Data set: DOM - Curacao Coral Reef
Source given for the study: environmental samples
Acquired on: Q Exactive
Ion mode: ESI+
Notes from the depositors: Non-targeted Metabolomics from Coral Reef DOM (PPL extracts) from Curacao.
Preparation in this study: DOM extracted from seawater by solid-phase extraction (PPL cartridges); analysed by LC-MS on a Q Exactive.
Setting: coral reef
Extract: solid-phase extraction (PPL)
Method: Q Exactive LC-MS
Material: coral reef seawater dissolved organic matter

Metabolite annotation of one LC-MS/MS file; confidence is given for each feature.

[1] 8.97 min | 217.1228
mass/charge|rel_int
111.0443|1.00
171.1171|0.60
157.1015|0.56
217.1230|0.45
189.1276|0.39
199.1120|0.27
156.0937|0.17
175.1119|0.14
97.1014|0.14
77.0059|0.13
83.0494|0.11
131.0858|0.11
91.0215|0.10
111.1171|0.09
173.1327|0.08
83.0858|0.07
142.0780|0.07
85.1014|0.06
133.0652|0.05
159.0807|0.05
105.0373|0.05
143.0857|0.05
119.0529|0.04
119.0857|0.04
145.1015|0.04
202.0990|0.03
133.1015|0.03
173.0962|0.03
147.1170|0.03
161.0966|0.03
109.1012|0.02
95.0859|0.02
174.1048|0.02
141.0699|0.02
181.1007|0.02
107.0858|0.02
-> Composition C14H17O2+; not identified further.
Assigned peaks: 217.1230 precursor; 199.1120 C14H15O+ (H2O lost); 189.1276 C13H17O+ (CO lost); 175.1119 C12H15O+ (C2H2O lost); 173.1327 C13H17+ (CO2 lost); 171.1171 C13H15+ (CH2O2 lost); 159.0807 C11H11O+ (C3H6O lost); 157.1015 C12H13+ (C2H4O2 lost); 156.0937 C12H12+•; 143.0857 C11H11+ (C3H6O2 lost); 133.0652 C9H9O+ (C5H8O lost); 131.0858 C10H11+ (C4H6O2 lost); 119.0857 C9H11+ (C5H6O2 lost); 111.0443 C6H7O2+; 97.1014 C7H13+; 85.1014 C6H13+; 83.0858 C6H11+; 83.0494 C5H7O+

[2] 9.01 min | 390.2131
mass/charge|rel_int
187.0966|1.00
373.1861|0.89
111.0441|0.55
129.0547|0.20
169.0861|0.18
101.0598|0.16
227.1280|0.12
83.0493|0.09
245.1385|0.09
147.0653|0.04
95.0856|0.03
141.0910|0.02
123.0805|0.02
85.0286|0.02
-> Composition C18H32NO8+; not identified further.
Assigned peaks: 373.1861 C18H29O8+ (NH3 lost); 245.1385 C12H21O5+; 227.1280 C12H19O4+; 187.0966 C9H15O4+; 169.0861 C9H13O3+; 147.0653 C6H11O4+; 129.0547 C6H9O3+; 111.0441 C6H7O2+; 101.0598 C5H9O2+; 83.0493 C5H7O+

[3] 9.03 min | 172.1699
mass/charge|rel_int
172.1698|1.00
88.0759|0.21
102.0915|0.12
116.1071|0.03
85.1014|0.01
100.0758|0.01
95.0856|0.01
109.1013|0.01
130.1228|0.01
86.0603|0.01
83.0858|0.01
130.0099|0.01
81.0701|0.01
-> C10H22NO+; most likely C10H21NO as [M+H]+. No structure assigned.
Chance of each structure for C10H21NO [M+H]+: Decanamide, CCCCCCCCCC(N)=O (0.20); not listed (0.80)
Assigned peaks: 172.1698 precursor; 116.1071 C6H14NO+ (C4H8 lost); 102.0915 C5H12NO+ (C5H10 lost); 88.0759 C4H10NO+ (C6H12 lost); 85.1014 C6H13+ (C4H9NO lost)

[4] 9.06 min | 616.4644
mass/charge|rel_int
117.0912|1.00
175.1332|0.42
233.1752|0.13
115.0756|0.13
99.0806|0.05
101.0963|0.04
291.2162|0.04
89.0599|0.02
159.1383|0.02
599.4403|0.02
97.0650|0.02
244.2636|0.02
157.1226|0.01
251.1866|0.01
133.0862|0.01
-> PPG (10), CC(O)COC(C)COC(C)COC(C)COC(C)COC(C)COC(C)COC(C)COC(C)COC(C)CO or a close isomer (C30H62O11, [M+NH4]+).
Chance of each structure for C30H62O11 [M+NH4]+: PPG (10), CC(O)COC(C)COC(C)COC(C)COC(C)COC(C)COC(C)COC(C)COC(C)COC(C)CO (0.48); CC(O)COC(C)COC(C)COC(C)COC(C)COCC(C)OCC(C)OCC(C)OCC(C)OCC(C)O (0.10); not listed (0.42)
Assigned peaks: 233.1752 C12H25O4+; 175.1332 C9H19O3+; 117.0912 C6H13O2+; 115.0756 C6H11O2+; 99.0806 C6H11O+

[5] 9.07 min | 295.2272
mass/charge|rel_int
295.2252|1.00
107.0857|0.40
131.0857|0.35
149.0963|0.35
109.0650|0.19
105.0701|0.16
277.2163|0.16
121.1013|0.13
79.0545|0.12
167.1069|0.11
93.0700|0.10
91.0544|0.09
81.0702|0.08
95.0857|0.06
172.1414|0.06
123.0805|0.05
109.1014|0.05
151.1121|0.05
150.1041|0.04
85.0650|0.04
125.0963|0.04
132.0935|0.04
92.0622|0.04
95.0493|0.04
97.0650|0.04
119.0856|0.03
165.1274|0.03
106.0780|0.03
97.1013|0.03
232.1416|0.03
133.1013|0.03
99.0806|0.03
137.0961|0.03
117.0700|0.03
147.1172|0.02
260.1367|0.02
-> Unknown.

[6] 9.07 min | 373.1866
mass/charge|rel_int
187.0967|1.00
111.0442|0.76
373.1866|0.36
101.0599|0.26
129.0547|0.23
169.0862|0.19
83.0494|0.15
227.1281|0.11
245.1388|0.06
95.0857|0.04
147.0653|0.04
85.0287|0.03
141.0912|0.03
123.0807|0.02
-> Composition C18H29O8+; not identified further.
Assigned peaks: 373.1866 precursor; 245.1388 C12H21O5+; 227.1281 C12H19O4+; 187.0967 C9H15O4+; 169.0862 C9H13O3+; 147.0653 C6H11O4+; 129.0547 C6H9O3+; 111.0442 C6H7O2+; 101.0599 C5H9O2+; 95.0857 C7H11+; 83.0494 C5H7O+

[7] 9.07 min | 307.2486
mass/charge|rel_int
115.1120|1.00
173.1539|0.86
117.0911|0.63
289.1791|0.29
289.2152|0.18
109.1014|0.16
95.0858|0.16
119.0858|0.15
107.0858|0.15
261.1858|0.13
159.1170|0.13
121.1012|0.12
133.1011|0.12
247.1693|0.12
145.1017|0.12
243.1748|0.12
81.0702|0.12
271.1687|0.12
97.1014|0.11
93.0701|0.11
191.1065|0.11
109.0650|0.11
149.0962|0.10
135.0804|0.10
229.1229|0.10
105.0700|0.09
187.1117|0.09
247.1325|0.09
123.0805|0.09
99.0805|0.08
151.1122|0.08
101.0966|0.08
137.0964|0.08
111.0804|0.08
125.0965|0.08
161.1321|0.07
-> C16H35O5+; most likely C16H34O5 as [M+H]+. No structure assigned. Likely class: Organooxygen compounds.
Assigned peaks: 173.1539 C10H21O2+; 161.1321 C12H17+; 159.1170 C12H15+; 151.1122 C10H15O+; 149.0962 C10H13O+; 145.1017 C11H13+; 137.0964 C9H13O+; 135.0804 C9H11O+; 133.1011 C10H13+; 125.0965 C8H13O+; 123.0805 C8H11O+; 121.1012 C9H13+; 119.0858 C9H11+; 117.0911 C6H13O2+; 115.1120 C7H15O+; 111.0804 C7H11O+; 109.1014 C8H13+; 109.0650 C7H9O+; 107.0858 C8H11+; 105.0700 C8H9+; 101.0966 C6H13O+; 99.0805 C6H11O+; 97.1014 C7H13+; 95.0858 C7H11+; 93.0701 C7H9+; 81.0702 C6H9+

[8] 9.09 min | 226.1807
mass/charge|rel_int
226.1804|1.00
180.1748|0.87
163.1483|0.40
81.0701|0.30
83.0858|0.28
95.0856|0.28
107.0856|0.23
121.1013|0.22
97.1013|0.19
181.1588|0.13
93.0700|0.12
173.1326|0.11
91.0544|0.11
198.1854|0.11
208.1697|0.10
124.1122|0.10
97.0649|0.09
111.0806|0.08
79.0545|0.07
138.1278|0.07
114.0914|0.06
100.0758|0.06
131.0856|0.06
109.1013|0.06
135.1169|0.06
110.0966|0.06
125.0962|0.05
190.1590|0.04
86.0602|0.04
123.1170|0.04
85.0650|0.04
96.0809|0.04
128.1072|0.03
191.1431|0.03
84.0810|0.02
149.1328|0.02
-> Level 3: related to the [M+H-H2O]+ ion of Brassylic acid, O=C(O)CCCCCCCCCCCC(=O)O, with +HN -O (-0.9840 Da). 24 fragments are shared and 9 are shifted. Ion formula C13H24NO2+. Most simply O replaced by NH (such as acid to amide), position undetermined. Treat the relationship as a lead only.
Assigned peaks: 226.1804 precursor; 208.1697 C13H22NO+ (H2O lost); 191.1431 C13H19O+ (H2O + NH3 lost); 190.1590 C13H20N+ (2 H2O lost); 181.1588 C12H21O+ (CH3NO lost); 180.1748 C12H22N+ (CH2O2 lost); 173.1326 C13H17+ (2 H2O + NH3 lost); 163.1483 C12H19+ (CH5NO2 lost); 149.1328 C11H17+ (C2H7NO2 lost); 138.1278 C9H16N+ (C4H8O2 lost); 135.1169 C10H15+ (C3H9NO2 lost); 131.0856 C10H11+ (C3H13NO2 lost); 128.1072 C7H14NO+ (C6H10O lost); 125.0962 C8H13O+; 124.1122 C8H14N+; 123.1170 C9H15+; 121.1013 C9H13+; 114.0914 C6H12NO+; 111.0806 C7H11O+; 110.0966 C7H12N+; 109.1013 C8H13+; 107.0856 C8H11+; 100.0758 C5H10NO+; 97.1013 C7H13+; 97.0649 C6H9O+; 96.0809 C6H10N+; 95.0856 C7H11+; 93.0700 C7H9+; 91.0544 C7H7+; 85.0650 C5H9O+; 84.0810 C5H10N+; 83.0858 C6H11+; 81.0701 C6H9+; 79.0545 C6H7+

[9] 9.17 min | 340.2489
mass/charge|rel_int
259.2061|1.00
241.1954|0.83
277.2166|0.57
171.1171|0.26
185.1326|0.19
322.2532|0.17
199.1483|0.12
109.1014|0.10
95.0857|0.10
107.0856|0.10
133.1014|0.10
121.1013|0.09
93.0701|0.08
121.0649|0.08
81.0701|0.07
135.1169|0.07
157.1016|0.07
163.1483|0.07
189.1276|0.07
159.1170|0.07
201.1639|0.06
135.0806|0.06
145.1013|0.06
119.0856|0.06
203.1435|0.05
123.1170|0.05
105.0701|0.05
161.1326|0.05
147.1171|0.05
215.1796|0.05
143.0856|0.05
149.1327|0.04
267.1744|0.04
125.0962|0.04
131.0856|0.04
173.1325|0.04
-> C19H34NO4+; most likely C19H30O4 as [M+NH4]+. No structure assigned.
Assigned peaks: 277.2166 C18H29O2+ (CH5NO2 lost); 259.2061 C18H27O+ (CH7NO3 lost); 241.1954 C18H25+ (CH9NO4 lost); 215.1796 C16H23+; 185.1326 C14H17+; 173.1325 C13H17+; 171.1171 C13H15+; 163.1483 C12H19+; 161.1326 C12H17+; 159.1170 C12H15+; 157.1016 C12H13+; 149.1327 C11H17+; 147.1171 C11H15+; 145.1013 C11H13+; 143.0856 C11H11+; 135.1169 C10H15+; 135.0806 C9H11O+; 133.1014 C10H13+; 131.0856 C10H11+; 125.0962 C8H13O+; 123.1170 C9H15+; 121.1013 C9H13+; 121.0649 C8H9O+; 119.0856 C9H11+; 109.1014 C8H13+; 107.0856 C8H11+; 105.0701 C8H9+; 95.0857 C7H11+; 93.0701 C7H9+; 81.0701 C6H9+

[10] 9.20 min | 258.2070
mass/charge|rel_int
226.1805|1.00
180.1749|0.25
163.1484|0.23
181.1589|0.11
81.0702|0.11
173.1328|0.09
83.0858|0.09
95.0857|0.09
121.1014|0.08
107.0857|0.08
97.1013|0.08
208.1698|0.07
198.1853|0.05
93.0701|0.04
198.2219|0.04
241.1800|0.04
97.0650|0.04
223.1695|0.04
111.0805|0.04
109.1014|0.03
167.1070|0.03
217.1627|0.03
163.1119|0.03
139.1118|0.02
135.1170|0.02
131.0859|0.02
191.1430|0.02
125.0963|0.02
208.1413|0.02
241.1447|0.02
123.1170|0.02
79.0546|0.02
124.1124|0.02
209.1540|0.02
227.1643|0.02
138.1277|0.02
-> Composition C14H28NO3+; not identified further. Likely class: Fatty Acyls.
Assigned peaks: 241.1800 C14H25O3+ (NH3 lost); 226.1805 C13H24NO2+ (CH4O lost); 208.1698 C13H22NO+ (CH6O2 lost); 198.1853 C12H24NO+ (C2H4O2 lost); 181.1589 C12H21O+ (C2H7NO2 lost); 180.1749 C12H22N+ (C2H6O3 lost); 173.1328 C13H17+ (CH11NO3 lost); 163.1484 C12H19+ (C2H9NO3 lost); 121.1014 C9H13+; 107.0857 C8H11+; 97.1013 C7H13+; 97.0650 C6H9O+; 95.0857 C7H11+; 93.0701 C7H9+; 83.0858 C6H11+; 81.0702 C6H9+

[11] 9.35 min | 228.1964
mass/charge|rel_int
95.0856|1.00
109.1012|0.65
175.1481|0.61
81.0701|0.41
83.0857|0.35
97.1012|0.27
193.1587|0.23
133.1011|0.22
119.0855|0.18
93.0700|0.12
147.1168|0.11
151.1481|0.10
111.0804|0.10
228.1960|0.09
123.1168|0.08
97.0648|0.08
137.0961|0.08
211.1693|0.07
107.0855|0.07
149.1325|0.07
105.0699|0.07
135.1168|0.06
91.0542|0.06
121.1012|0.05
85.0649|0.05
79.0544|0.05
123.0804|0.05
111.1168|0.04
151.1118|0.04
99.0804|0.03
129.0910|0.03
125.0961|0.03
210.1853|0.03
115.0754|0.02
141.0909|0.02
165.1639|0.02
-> Composition C13H26NO2+; not identified further. Likely class: Fatty Acyls.
Assigned peaks: 228.1960 precursor; 211.1693 C13H23O2+ (NH3 lost); 193.1587 C13H21O+ (H2O + NH3 lost); 175.1481 C13H19+ (2 H2O + NH3 lost); 151.1481 C11H19+ (C2H7NO2 lost); 149.1325 C11H17+ (C2H9NO2 lost); 147.1168 C11H15+ (C2H11NO2 lost); 135.1168 C10H15+ (C3H11NO2 lost); 133.1011 C10H13+ (C3H13NO2 lost); 123.1168 C9H15+; 123.0804 C8H11O+; 121.1012 C9H13+; 119.0855 C9H11+; 111.1168 C8H15+; 111.0804 C7H11O+; 109.1012 C8H13+; 107.0855 C8H11+; 105.0699 C8H9+; 97.1012 C7H13+; 97.0648 C6H9O+; 95.0856 C7H11+; 93.0700 C7H9+; 91.0542 C7H7+; 85.0649 C5H9O+; 83.0857 C6H11+; 81.0701 C6H9+; 79.0544 C6H7+

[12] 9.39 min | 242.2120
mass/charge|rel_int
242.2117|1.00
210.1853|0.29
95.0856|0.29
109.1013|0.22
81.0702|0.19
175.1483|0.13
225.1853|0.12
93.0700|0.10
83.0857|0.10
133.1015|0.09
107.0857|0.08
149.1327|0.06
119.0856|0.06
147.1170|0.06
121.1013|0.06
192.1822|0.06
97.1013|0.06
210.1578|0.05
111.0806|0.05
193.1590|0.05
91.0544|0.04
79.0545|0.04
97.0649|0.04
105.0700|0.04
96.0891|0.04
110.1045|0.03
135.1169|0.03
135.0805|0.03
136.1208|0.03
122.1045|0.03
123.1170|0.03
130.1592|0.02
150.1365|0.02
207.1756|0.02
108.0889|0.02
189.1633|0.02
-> Composition C14H28NO2+; not identified further.
Assigned peaks: 242.2117 precursor; 225.1853 C14H25O2+ (NH3 lost); 210.1853 C13H24NO+ (CH4O lost); 193.1590 C13H21O+ (CH7NO lost); 189.1633 C14H21+ (2 H2O + NH3 lost); 175.1483 C13H19+ (CH9NO2 lost); 149.1327 C11H17+ (C3H11NO2 lost); 147.1170 C11H15+ (C3H13NO2 lost); 133.1015 C10H13+; 130.1592 C8H20N+; 123.1170 C9H15+; 121.1013 C9H13+; 119.0856 C9H11+; 111.0806 C7H11O+; 109.1013 C8H13+; 107.0857 C8H11+; 105.0700 C8H9+; 97.1013 C7H13+; 97.0649 C6H9O+; 95.0856 C7H11+; 93.0700 C7H9+; 91.0544 C7H7+; 83.0857 C6H11+; 81.0702 C6H9+; 79.0545 C6H7+

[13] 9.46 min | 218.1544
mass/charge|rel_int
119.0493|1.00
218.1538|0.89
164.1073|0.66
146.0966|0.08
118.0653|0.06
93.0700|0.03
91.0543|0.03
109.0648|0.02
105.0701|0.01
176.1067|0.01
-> C14H20NO+; most likely C14H19NO as [M+H]+. No structure assigned. Likely class: Benzene and substituted derivatives.
Assigned peaks: 218.1538 precursor; 164.1073 C10H14NO+ (C4H6 lost); 146.0966 C10H12N+ (C4H8O lost); 119.0493 C8H7O+ (C6H13N lost); 118.0653 C8H8N+

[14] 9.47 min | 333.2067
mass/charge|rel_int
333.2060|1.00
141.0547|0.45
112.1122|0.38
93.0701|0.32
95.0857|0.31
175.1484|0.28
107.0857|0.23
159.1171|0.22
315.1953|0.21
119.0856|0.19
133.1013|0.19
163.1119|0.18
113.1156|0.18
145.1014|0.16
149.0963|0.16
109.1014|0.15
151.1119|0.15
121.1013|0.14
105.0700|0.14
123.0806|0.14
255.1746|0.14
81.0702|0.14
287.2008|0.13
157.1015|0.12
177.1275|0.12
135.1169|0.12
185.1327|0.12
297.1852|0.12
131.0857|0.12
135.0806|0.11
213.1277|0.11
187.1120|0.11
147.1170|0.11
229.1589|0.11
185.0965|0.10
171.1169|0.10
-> Composition C20H29O4+; not identified further.
Assigned peaks: 333.2060 precursor; 315.1953 C20H27O3+ (H2O lost); 297.1852 C20H25O2+ (2 H2O lost); 287.2008 C19H27O2+ (CH2O2 lost); 255.1746 C18H23O+ (C2H6O3 lost); 229.1589 C16H21O+; 213.1277 C15H17O+; 187.1120 C13H15O+; 185.1327 C14H17+; 185.0965 C13H13O+; 177.1275 C12H17O+; 175.1484 C13H19+; 171.1169 C13H15+; 163.1119 C11H15O+; 159.1171 C12H15+; 157.1015 C12H13+; 151.1119 C10H15O+; 149.0963 C10H13O+; 147.1170 C11H15+; 145.1014 C11H13+; 141.0547 C7H9O3+; 135.1169 C10H15+; 135.0806 C9H11O+; 133.1013 C10H13+; 131.0857 C10H11+; 123.0806 C8H11O+; 121.1013 C9H13+; 119.0856 C9H11+; 109.1014 C8H13+; 107.0857 C8H11+; 105.0700 C8H9+; 95.0857 C7H11+; 93.0701 C7H9+; 81.0702 C6H9+

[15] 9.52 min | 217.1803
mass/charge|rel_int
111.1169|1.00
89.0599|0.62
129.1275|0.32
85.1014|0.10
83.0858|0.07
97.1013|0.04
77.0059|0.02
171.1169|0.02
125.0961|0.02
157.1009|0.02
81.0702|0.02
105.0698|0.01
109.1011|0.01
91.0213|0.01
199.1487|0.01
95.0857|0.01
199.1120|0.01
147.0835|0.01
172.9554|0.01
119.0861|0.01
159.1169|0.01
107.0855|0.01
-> C12H25O3+; most likely C12H24O3 as [M+H]+. No structure assigned.
Assigned peaks: 129.1275 C8H17O+ (C4H8O2 lost); 111.1169 C8H15+; 97.1013 C7H13+; 85.1014 C6H13+; 83.0858 C6H11+

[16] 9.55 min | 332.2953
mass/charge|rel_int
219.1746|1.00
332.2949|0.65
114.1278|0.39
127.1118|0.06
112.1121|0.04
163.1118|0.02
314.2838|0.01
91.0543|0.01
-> Composition C22H38NO+; not identified further.
Assigned peaks: 332.2949 precursor; 219.1746 C15H23O+; 127.1118 C8H15O+; 114.1278 C7H16N+; 112.1121 C7H14N+

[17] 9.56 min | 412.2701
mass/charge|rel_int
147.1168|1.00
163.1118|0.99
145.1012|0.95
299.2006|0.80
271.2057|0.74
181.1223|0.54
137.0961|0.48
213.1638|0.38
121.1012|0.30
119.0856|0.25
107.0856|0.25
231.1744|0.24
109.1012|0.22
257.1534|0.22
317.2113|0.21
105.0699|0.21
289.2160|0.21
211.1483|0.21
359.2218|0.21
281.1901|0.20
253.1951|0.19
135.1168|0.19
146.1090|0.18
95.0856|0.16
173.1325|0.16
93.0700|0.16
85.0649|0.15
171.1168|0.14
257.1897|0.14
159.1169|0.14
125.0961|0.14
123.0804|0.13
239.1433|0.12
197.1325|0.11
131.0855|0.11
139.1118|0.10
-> C22H38NO6+; most likely C22H34O6 as [M+NH4]+. No structure assigned.
Assigned peaks: 359.2218 C22H31O4+ (2 H2O + NH3 lost); 317.2113 C20H29O3+ (C2H9NO3 lost); 299.2006 C20H27O2+; 289.2160 C19H29O2+; 281.1901 C20H25O+; 271.2057 C19H27O+; 253.1951 C19H25+; 231.1744 C16H23O+; 213.1638 C16H21+; 211.1483 C16H19+; 197.1325 C15H17+; 181.1223 C11H17O2+; 173.1325 C13H17+; 171.1168 C13H15+; 163.1118 C11H15O+; 159.1169 C12H15+; 147.1168 C11H15+; 146.1090 C11H14+•; 145.1012 C11H13+; 139.1118 C9H15O+; 137.0961 C9H13O+; 135.1168 C10H15+; 131.0855 C10H11+; 125.0961 C8H13O+; 123.0804 C8H11O+; 121.1012 C9H13+; 119.0856 C9H11+; 109.1012 C8H13+; 107.0856 C8H11+; 105.0699 C8H9+; 95.0856 C7H11+; 93.0700 C7H9+; 85.0649 C5H9O+

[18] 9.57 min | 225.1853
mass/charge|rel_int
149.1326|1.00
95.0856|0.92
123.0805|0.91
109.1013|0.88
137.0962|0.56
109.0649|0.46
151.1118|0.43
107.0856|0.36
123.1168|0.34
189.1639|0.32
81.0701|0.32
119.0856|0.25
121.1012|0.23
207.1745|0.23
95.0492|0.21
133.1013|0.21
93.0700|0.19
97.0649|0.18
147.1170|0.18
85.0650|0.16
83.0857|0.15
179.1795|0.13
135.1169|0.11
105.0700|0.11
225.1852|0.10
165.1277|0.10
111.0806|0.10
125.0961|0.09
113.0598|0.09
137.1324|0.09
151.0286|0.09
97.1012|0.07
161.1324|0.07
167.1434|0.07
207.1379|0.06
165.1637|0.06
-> Composition C14H25O2+; not identified further.
Assigned peaks: 225.1852 precursor; 207.1745 C14H23O+ (H2O lost); 189.1639 C14H21+ (2 H2O lost); 179.1795 C13H23+ (CH2O2 lost); 167.1434 C11H19O+ (C3H6O lost); 165.1637 C12H21+ (C2H4O2 lost); 165.1277 C11H17O+ (C3H8O lost); 161.1324 C12H17+ (C2H8O2 lost); 151.1118 C10H15O+ (C4H10O lost); 149.1326 C11H17+ (C3H8O2 lost); 147.1170 C11H15+ (C3H10O2 lost); 137.1324 C10H17+ (C4H8O2 lost); 137.0962 C9H13O+ (C5H12O lost); 135.1169 C10H15+ (C4H10O2 lost); 125.0961 C8H13O+; 123.1168 C9H15+; 123.0805 C8H11O+; 121.1012 C9H13+; 119.0856 C9H11+; 113.0598 C6H9O2+; 111.0806 C7H11O+; 109.1013 C8H13+; 109.0649 C7H9O+; 107.0856 C8H11+; 105.0700 C8H9+; 97.1012 C7H13+; 97.0649 C6H9O+; 95.0856 C7H11+; 95.0492 C6H7O+; 93.0700 C7H9+; 85.0650 C5H9O+; 83.0857 C6H11+; 81.0701 C6H9+
